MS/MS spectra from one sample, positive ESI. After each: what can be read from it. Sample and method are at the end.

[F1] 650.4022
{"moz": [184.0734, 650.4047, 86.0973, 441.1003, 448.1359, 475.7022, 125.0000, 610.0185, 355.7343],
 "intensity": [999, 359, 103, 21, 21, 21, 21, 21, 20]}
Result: [M]+ of PC 24:2;O2, C32H61NO10P. It comes off at 6.5 min.
Peak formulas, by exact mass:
86.0973 C5H12N+
650.4047 C32H61NO10P+ (precursor)

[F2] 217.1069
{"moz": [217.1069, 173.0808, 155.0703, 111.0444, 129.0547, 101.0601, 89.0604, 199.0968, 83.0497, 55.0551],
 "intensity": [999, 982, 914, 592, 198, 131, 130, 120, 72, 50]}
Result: The ion is C10H17O5+. It comes off at 6.2 min.
Peak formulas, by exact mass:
55.0551 C4H7+ loss of C6H10O5
83.0497 C5H7O+ loss of C5H10O4
89.0604 C4H9O2+ loss of C6H8O3
101.0601 C5H9O2+ loss of C5H8O3
111.0444 C6H7O2+ loss of C4H10O3
129.0547 C6H9O3+ loss of C4H8O2
155.0703 C8H11O3+ loss of C2H6O2
173.0808 C8H13O4+ loss of C2H4O
199.0968 C10H15O4+ loss of H2O
217.1069 C10H17O5+ (precursor)

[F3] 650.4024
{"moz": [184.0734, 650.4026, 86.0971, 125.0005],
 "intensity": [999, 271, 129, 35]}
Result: [M]+ of PC 24:2;O2, C32H61NO10P. It comes off at 7.0 min.
Peak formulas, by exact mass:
86.0971 C5H12N+
650.4026 C32H61NO10P+ (precursor)

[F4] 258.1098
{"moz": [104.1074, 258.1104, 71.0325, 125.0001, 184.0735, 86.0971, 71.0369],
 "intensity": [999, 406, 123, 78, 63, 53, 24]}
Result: The ion is C8H21NO6P+. It comes off at 7.2 min.
Peak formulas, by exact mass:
86.0971 C5H12N+ loss of C3H9O6P
104.1074 C5H14NO+ loss of C3H7O5P
258.1104 C8H21NO6P+ (precursor)

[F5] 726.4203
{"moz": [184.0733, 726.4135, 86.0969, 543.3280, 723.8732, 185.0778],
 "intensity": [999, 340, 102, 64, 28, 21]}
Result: No confident match or formula. It comes off at 6.0 min.

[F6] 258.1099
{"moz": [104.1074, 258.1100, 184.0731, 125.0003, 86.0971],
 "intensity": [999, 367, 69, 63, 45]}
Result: Putatively Glycero-3-phosphocholine (C8H20NO6P, [M+H]+): OCC(O)COP(=O)([O-])OCC[N+](C)(C)C. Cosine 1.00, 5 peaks. It comes off at 5.9 min.
Peak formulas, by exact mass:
86.0971 C5H12N+ loss of C3H9O6P
104.1074 C5H14NO+ loss of C3H7O5P
258.1100 C8H21NO6P+ (precursor)

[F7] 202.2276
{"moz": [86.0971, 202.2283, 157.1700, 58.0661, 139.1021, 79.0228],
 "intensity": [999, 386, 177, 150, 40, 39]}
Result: The ion is C11H28N3+. Class: Organonitrogen compounds. It comes off at 6.0 min.
Peak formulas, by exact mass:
58.0661 C3H8N+ loss of C8H20N2
86.0971 C5H12N+ loss of C6H16N2
157.1700 C9H21N2+ loss of C2H7N
202.2283 C11H28N3+ (precursor)
Structure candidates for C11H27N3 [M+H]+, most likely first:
2,6,10-Trimethyl-2,6,10-triazaundecane, CN(C)CCCN(C)CCCN(C)C (0.37)
none of these (0.63)

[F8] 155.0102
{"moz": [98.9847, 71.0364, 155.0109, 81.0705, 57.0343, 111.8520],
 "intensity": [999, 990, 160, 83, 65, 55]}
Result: The ion is C3H8O5P+. It comes off at 6.3 min.
Peak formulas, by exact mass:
57.0343 C3H5O+ loss of H3PO4
98.9847 H4O4P+ loss of C3H4O
155.0109 C3H8O5P+ (precursor)
Structure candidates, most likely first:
Glycerol 3-phosphate, O=P(O)(O)OCC(O)CO as [M+H-H2O]+ (0.30)
[(2R,3S)-3-methyloxiran-2-yl] dihydrogen phosphate, CC1OC1OP(=O)(O)O as [M+H]+ (0.06)
none of these (0.64)

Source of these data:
Acquired on: Q Exactive
Method: reverse phase LC, Q Exactive, positive mode
Material: lipid standard mix
Run type: standard
Data set: MetaboLights MTBLS378 - GNPS FDR-controlled metabolite annotation for high-resolution imaging mass spectrometry imaging MS (LC-MS assay)
MassIVE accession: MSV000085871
